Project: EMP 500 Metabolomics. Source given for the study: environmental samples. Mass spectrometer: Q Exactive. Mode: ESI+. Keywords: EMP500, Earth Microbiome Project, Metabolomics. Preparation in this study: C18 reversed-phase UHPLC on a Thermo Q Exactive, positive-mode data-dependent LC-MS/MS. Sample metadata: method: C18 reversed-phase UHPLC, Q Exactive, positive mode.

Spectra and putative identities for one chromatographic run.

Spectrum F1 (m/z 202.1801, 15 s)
50-100%: m/z 202.1804 [C11H24NO2+ precursor]
10-50%: m/z 102.0915 [C5H12NO+] / 62.0605 [C2H8NO+] / 82.9451
0-10%: m/z 85.0649 [C5H9O+] / 123.1169 [C9H15+ loss of C2H9NO2] / 146.1177 [C7H16NO2+ loss of C4H8] / 57.0703 / 103.0946
ID: Neutral formula C11H23NO2 ([M+H]+); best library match 4-Hydroxy-1-(2-hydroxyethyl)-2,2,6,6-tetramethylpiperidine, SMILES CC1(C)CC(O)CC(C)(C)N1CCO.

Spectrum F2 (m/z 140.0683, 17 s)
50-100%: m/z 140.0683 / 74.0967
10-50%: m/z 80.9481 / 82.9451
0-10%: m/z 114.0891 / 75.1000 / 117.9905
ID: Unknown.

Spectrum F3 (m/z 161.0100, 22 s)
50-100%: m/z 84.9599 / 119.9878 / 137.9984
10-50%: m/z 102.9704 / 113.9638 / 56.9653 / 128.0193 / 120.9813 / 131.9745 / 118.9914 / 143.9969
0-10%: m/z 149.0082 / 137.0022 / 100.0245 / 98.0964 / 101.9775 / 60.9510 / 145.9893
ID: No confident match or formula.

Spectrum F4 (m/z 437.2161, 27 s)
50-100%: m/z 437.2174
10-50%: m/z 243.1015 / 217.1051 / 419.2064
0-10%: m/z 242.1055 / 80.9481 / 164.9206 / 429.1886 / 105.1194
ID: No confident match or formula.

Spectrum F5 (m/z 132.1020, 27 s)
50-100%: m/z 60.0449 [C2H6NO+ loss of C4H8O]
10-50%: m/z 90.0915 [C4H12NO+ loss of C2H2O] / 73.0651 [C4H9O+ loss of C2H5NO] / 132.1021 [C6H14NO2+ precursor]
0-10%: m/z 55.0548 [C4H7+ loss of C2H7NO2] / 72.0811 / 86.0966 / 89.0598 / 72.9375 / 114.0915 / 90.9033
ID: Ion formula C6H14NO2+; adduct and structure open. May be an in-source fragment. (p = 1.00)

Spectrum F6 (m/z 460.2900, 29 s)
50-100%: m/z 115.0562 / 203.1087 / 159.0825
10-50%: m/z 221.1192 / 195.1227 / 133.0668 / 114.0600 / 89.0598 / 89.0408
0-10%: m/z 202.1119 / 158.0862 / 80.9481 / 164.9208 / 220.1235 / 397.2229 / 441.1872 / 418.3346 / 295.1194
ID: Unknown.

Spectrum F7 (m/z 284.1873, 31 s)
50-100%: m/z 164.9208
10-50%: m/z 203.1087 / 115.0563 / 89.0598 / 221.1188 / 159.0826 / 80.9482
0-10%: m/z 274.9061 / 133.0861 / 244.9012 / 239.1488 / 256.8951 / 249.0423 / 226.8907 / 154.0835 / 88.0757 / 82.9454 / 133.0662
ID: Unassigned.

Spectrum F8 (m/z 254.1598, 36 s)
50-100%: m/z 209.1025 [C8H17O6+ loss of C2H7N] / 87.0443 [C4H7O2+] / 163.0966 [C7H15O4+ loss of C3H9NO2] / 103.0390 [C4H7O3+]
10-50%: m/z 89.0599 [C4H9O2+] / 60.0812 / 191.0910 [C8H15O5+ loss of C2H9NO] / 213.9238 / 190.9999
0-10%: m/z 237.0050 / 60.9582 / 113.9635 / 133.0858 [C6H13O3+] / 131.0703 [C6H11O3+] / 56.9655 / 57.0706 [C4H9+] / 107.0702 [C4H11O3+] / 85.8836
ID: Ion C10H24NO6+, likely [M+NH4]+ of C10H20O6; structure open. (p = 0.92).
Candidates for C10H20O6 [M+NH4]+, with the chance of each: ethyl 2-[2-[2-(2-hydroxyethoxy)ethoxy]ethoxy]acetate, CCOC(=O)COCCOCCOCCO: 0.23; none of these: 0.77

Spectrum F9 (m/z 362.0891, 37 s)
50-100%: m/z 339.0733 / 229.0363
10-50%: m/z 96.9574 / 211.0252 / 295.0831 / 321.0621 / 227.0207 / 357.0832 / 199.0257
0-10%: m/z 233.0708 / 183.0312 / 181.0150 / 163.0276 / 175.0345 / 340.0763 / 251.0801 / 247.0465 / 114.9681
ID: Unassigned.

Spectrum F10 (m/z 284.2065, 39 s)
50-100%: m/z 239.1491 [C10H23O6+ loss of C2H7N] / 89.0598 [C4H9O2+] / 133.0860 [C6H13O3+]
10-50%: m/z 177.1123
0-10%: m/z 151.0966 [C6H15O4+] / 240.1525 / 195.1229 [C8H19O5+ loss of C4H11NO] / 107.0705
ID: Ion C12H30NO6+, likely [M+NH4]+ of C12H26O6; structure open. Class: Organooxygen compounds. (p = 0.92).
Candidates for C12H26O6 [M+NH4]+, with the chance of each: 3,6,9,12,15-Pentaoxaheptadecan-1-ol, CCOCCOCCOCCOCCOCCO: 0.54; none of these: 0.46

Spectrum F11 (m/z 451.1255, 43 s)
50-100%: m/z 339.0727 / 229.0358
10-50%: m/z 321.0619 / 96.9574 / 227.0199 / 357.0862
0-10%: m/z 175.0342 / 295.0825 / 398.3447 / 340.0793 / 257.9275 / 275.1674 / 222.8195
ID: Unknown.

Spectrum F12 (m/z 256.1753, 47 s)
50-100%: m/z 89.0597 [C4H9O2+] / 133.0859 [C6H13O3+] / 239.1489
0-10%: m/z 177.1122 [C8H17O4+ loss of C2H9NO2] / 151.0966 / 195.1228 / 240.1525 / 107.0702 / 84.9598
ID: C10H22O6, [M+NH4]+: pentaethylene glycol or an isomer (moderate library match). OCCOCCOCCOCCOCCO

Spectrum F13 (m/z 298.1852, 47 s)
50-100%: m/z 131.0703 [C6H11O3+] / 87.0441 [C4H7O2+]
10-50%: m/z 253.1278 [C10H21O7+ loss of C2H7N] / 89.0594 [C4H9O2+] / 151.0966 [C6H15O4+] / 103.0389 [C4H7O3+] / 133.0856 [C6H13O3+] / 107.0703 [C4H11O3+] / 175.0970 / 235.1178 [C10H19O6+ loss of C2H9NO] / 149.0813 [C6H13O4+] / 207.1226 [C9H19O5+ loss of C3H9NO2] / 60.0812
0-10%: m/z 84.9598 / 193.1068 [C8H17O5+] / 205.0380 / 121.0862 [C5H13O3+] / 272.9946
ID: Ion C12H28NO7+, likely [M+NH4]+ of C12H24O7; structure open. (p = 0.96).
Candidates for C12H24O7 [M+NH4]+, with the chance of each: CCOC(=O)COCCOCCOCCOCCO: 0.20; O=CCOCCOCCOCCOCCOCCO: 0.04; none of these: 0.76

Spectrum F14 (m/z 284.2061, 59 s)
50-100%: m/z 239.1490 [C10H23O6+ loss of C2H7N] / 89.0598 [C4H9O2+] / 133.0860 [C6H13O3+]
10-50%: m/z 177.1123
0-10%: m/z 151.0965 [C6H15O4+] / 195.1228 [C8H19O5+ loss of C4H11NO] / 240.1527
ID: Ion C12H30NO6+, likely [M+NH4]+ of C12H26O6; structure open. Class: Organooxygen compounds. (p = 0.92).
Candidates for C12H26O6 [M+NH4]+, with the chance of each: 3,6,9,12,15-Pentaoxaheptadecan-1-ol, CCOCCOCCOCCOCCOCCO: 0.54; none of these: 0.46

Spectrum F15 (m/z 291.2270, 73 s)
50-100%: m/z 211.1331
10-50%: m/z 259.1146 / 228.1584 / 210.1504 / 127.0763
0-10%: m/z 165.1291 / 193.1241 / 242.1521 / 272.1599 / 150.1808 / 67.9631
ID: Unknown.

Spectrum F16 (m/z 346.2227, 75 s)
50-100%: m/z 102.0915 [C5H12NO+] / 346.2227 [C17H32NO6+ precursor]
10-50%: m/z 123.1169 [C9H15+]
0-10%: m/z 62.0604 [C2H8NO+] / 80.9480 / 81.0702 [C6H9+] / 145.0497 / 128.1071 / 84.0811
ID: Ion C17H32NO6+, likely [M+H]+ of C17H31NO6; structure open. (p = 0.99).
Candidates for C17H31NO6 [M+H]+, with the chance of each: CC1(C)CC(OC(=O)CCC(=O)OCCO)CC(C)(C)N1CCO (in silico): 0.16; CC1(C)CC(OCCOC(=O)CCC(=O)O)CC(C)(C)N1CCO (in silico): 0.05; none of these: 0.79

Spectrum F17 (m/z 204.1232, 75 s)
50-100%: m/z 115.0390 [C5H7O3+ loss of C4H11NO]
10-50%: m/z 100.0393 [C4H6NO2+] / 60.0449 [C2H6NO+] / 172.0966 [C8H14NO3+ loss of CH4O] / 163.9407 / 84.9599 / 181.9511 / 204.1231 [C9H18NO4+ precursor] / 90.0914 [C4H12NO+] / 128.9510 / 139.9823 / 71.0495 [C4H7O+] / 95.0856 [C7H11+] / 123.0804 [C8H11O+ loss of CH7NO3] / 133.1012
0-10%: m/z 169.1224 / 114.0549 [C5H8NO2+ loss of C4H10O2] / 186.1115
ID: Ion formula C9H18NO4+; adduct and structure open. (p = 0.95)

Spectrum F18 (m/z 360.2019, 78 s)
50-100%: m/z 102.0914 [C5H12NO+]
10-50%: m/z 360.2021 [C17H30NO7+ precursor] / 123.1169 [C9H15+]
0-10%: m/z 62.0605 [C2H8NO+] / 81.0701 [C6H9+] / 128.1070 / 84.0809 / 184.1694 / 103.0948
ID: Ion C17H30NO7+, likely [M+H]+ of C17H29NO7; structure open. (p = 0.92).
Candidates for C17H29NO7 [M+H]+, with the chance of each: CC1(C)CC(OC(=O)CC(CC(=O)O)C(=O)O)CC(C)(C)N1CCO (in silico): 0.13; none of these: 0.87

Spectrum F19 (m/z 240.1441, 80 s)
50-100%: m/z 87.0441 [C4H7O2+] / 175.0966 [C8H15O4+ loss of CH7NO2]
10-50%: m/z 163.0965 [C7H15O4+ loss of C2H7NO2] / 89.0597 [C4H9O2+] / 59.0496 [C3H7O+] / 133.0860 [C6H13O3+] / 103.0754 [C5H11O2+] / 77.0599 [C3H9O2+]
0-10%: m/z 193.1072 [C8H17O5+ loss of CH5NO] / 73.0287 [C3H5O2+] / 131.0703 [C6H11O3+] / 195.1225 [C8H19O5+ loss of CH3NO] / 176.0996 / 117.0548 / 88.0475
ID: Ion formula C9H22NO6+; adduct and structure open. (p = 0.99)

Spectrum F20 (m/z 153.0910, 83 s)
50-100%: m/z 93.0700 [C7H9+ loss of C2H4O2] / 135.0805 [C9H11O+ loss of H2O] / 107.0856 [C8H11+ loss of CH2O2] / 153.0911 [C9H13O2+ precursor]
10-50%: m/z 95.0492 [C6H7O+ loss of C3H6O] / 111.0805 [C7H11O+ loss of C2H2O] / 79.0545 [C6H7+ loss of C3H6O2] / 111.0441 [C6H7O2+ loss of C3H6] / 83.0856 [C6H11+ loss of C3H2O2] / 109.0653 [C7H9O+ loss of C2H4O] / 109.1014 [C8H13+ loss of CO2] / 111.9684 / 125.0961 [C8H13O+ loss of CO] / 81.0701 [C6H9+ loss of C3H4O2] / 97.0649 [C6H9O+ loss of C3H4O] / 98.0603 / 135.1168 / 67.0547 [C5H7+ loss of C4H6O2]
ID: Ion formula C9H13O2+; adduct and structure open. (p = 1.00)

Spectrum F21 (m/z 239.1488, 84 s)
50-100%: m/z 89.0598 [C4H9O2+]
10-50%: m/z 103.0754 [C5H11O2+] / 133.0860 [C6H13O3+] / 59.0496 [C3H7O+] / 87.0442 [C4H7O2+] / 103.0392 [C4H7O3+] / 175.0969 [C8H15O4+ loss of C2H8O2] / 195.1229 [C8H19O5+ loss of C2H4O]
0-10%: m/z 163.0972 [C7H15O4+ loss of C3H8O2] / 177.1122 [C8H17O4+ loss of C2H6O2] / 151.0968 [C6H15O4+ loss of C4H8O2] / 239.1496 [C10H23O6+ precursor] / 84.9599 / 165.1129 / 131.0706 / 101.0597 / 223.1187 / 107.0711
ID: Ion C10H23O6+, likely [M+H]+ of C10H22O6; structure open. Class: Organooxygen compounds. (p = 0.99).
Candidates for C10H22O6 [M+H]+, with the chance of each: pentaethylene glycol, OCCOCCOCCOCCOCCO: 0.30; 2-[2-[2-(2,2-dimethoxyethoxy)ethoxy]ethoxy]ethanol, COC(COCCOCCOCCO)OC: 0.04; COCOCCOCCOCCOCCO (in silico): 0.03; none of these: 0.63

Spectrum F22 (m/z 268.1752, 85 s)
50-100%: m/z 101.0597 [C5H9O2+]
10-50%: m/z 145.0860 [C7H13O3+] / 245.0692 / 227.0592 / 103.0392 [C4H7O3+] / 89.0599 [C4H9O2+] / 80.9481 / 251.1486 [C11H23O6+ loss of NH3] / 87.0441 [C4H7O2+] / 103.0756 [C5H11O2+]
0-10%: m/z 133.0861 [C6H13O3+] / 73.0287 [C3H5O2+] / 268.1763 [C11H26NO6+ precursor] / 59.0496 [C3H7O+] / 99.0439 [C5H7O2+] / 122.8350
ID: Ion C11H26NO6+, likely [M+NH4]+ of C11H22O6; structure open. (p = 0.99)

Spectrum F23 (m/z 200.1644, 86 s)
50-100%: m/z 102.0914
10-50%: m/z 128.9508 / 83.0493 [C5H7O+] / 146.9615
0-10%: m/z 135.9454 / 158.9616 / 159.1492 / 153.9561 / 74.0967 / 100.1122 / 123.0805 [C8H11O+ loss of C3H11NO] / 55.9349 / 183.1019 / 80.9480 / 142.1228 / 165.0906 / 114.9716 / 155.0703
ID: Ion formula C11H22NO2+; adduct and structure open. (p = 0.93)

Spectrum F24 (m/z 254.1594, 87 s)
50-100%: m/z 87.0442 [C4H7O2+] / 175.0966 [C8H15O4+ loss of C2H9NO2]
10-50%: m/z 89.0598 [C4H9O2+] / 151.0966 [C6H15O4+]
0-10%: m/z 194.1150 / 133.0860 [C6H13O3+] / 193.1069 [C8H17O5+ loss of C2H7NO] / 59.0496 [C3H7O+] / 103.0389 [C4H7O3+] / 213.9228 / 131.0704 [C6H11O3+] / 84.9599 / 195.1228 [C8H19O5+ loss of C2H5NO] / 230.8805
ID: Ion C10H24NO6+, likely [M+NH4]+ of C10H20O6; structure open. (p = 0.98).
Candidates for C10H20O6 [M+NH4]+, with the chance of each: O=CCOCCOCCOCCOCCO: 0.25; OCCOCCOCCOCC1OCCO1 (in silico): 0.09; none of these: 0.66

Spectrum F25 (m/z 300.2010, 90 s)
50-100%: m/z 89.0598 [C4H9O2+ (*CCOCCO)] / 133.0860 [C6H13O3+ (*CCOCCOCCO)]
10-50%: m/z 283.1748 [C12H27O7+ loss of NH3] / 177.1123
0-10%: m/z 195.1229 / 239.1490 / 284.1780
ID: Best structure, with high confidence: Hexaethylene glycol, OCCOCCOCCOCCOCCOCCO (C12H26O7, [M+NH4]+). Class: Organooxygen compounds. (p = 0.95).
Candidates for C12H26O7 [M+NH4]+, with the chance of each: Hexaethylene glycol, OCCOCCOCCOCCOCCOCCO: 0.95; none of these: 0.05

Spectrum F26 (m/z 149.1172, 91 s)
50-100%: m/z 73.0651 [C4H9O+ loss of C3H8O2] / 59.0496 [C3H7O+ loss of C4H10O2]
10-50%: m/z 122.0193 / 99.0033
0-10%: m/z 125.9612 / 121.0285 / 130.9665 / 107.9505 / 90.9033 / 132.0040 / 89.9397 / 57.0340 / 131.9296 / 71.9295
ID: Ion C7H17O3+, likely [M+H]+ of C7H16O3; structure open. Class: Organooxygen compounds. (p = 0.94)

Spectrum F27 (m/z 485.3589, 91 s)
50-100%: m/z 102.0914 [C5H12NO+] / 485.3589 [C26H49N2O6+ precursor] / 184.1697 [C11H22NO+]
10-50%: m/z 302.1960 [C15H28NO5+]
0-10%: m/z 385.2715 [C20H37N2O5+] / 202.1079 [C9H16NO4+] / 123.1172 [C9H15+] / 128.1071 [C7H14NO+] / 84.0809 [C5H10N+]
ID: Ion C26H49N2O6+, likely [M+H]+ of C26H48N2O6; structure open. Class: Piperidines. (p = 0.99).
Candidates for C26H48N2O6 [M+H]+, with the chance of each: CC1(C)CC(OC(=O)CCC(=O)OC2CC(C)(C)N(CCO)C(C)(C)C2)CC(C)(C)N1CCO: 0.49; CCON1C(C)(C)CC(OC(=O)CCC(=O)OC2CC(C)(C)N(OCC)C(C)(C)C2)CC1(C)C: 0.05; none of these: 0.46

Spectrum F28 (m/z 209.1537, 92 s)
50-100%: m/z 123.0805 [C8H11O+ loss of C5H10O] / 59.0496 [C3H7O+] / 151.1114 [C10H15O+ loss of C3H6O] / 89.0598 / 84.9597
10-50%: m/z 150.0662 / 190.1228 / 99.0441 [C5H7O2+] / 71.0496 [C4H7O+] / 133.1016 [C10H13+ loss of C3H8O2] / 103.0755 [C5H11O2+] / 168.0771 / 93.0698 [C7H9+] / 209.1544 [C13H21O2+ precursor] / 192.1016 / 107.0856 [C8H11+] / 173.1325 [C13H17+ loss of 2 H2O] / 133.0859
ID: Ion formula C13H21O2+; adduct and structure open. (p = 0.99).
Candidates for C13H20O2 [M+H]+, with the chance of each: CC(=O)C=CC12OC1(C)CCCC2(C)C: 0.46; hydroxy-beta-ionone, CC(=O)C=CC1=C(C)CC(O)CC1(C)C: 0.05; none of these: 0.49

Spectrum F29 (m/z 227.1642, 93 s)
50-100%: m/z 125.0962 [C8H13O+]
10-50%: m/z 163.9406 / 209.1549 [C13H21O2+ loss of H2O] / 151.1122 [C10H15O+ loss of C3H8O2] / 99.0444 [C5H7O2+] / 123.0809 [C8H11O+] / 109.1016 [C8H13+] / 69.0341 [C4H5O+] / 181.9512
0-10%: m/z 128.9511 / 71.0496 [C4H7O+] / 186.9565 / 146.9616 / 93.0704 [C7H9+] / 85.0651 [C5H9O+] / 55.9352 / 121.1017 [C9H13+] / 167.0705
ID: Ion C13H23O3+, likely [M+H]+ of C13H22O3; structure open. (p = 0.96)
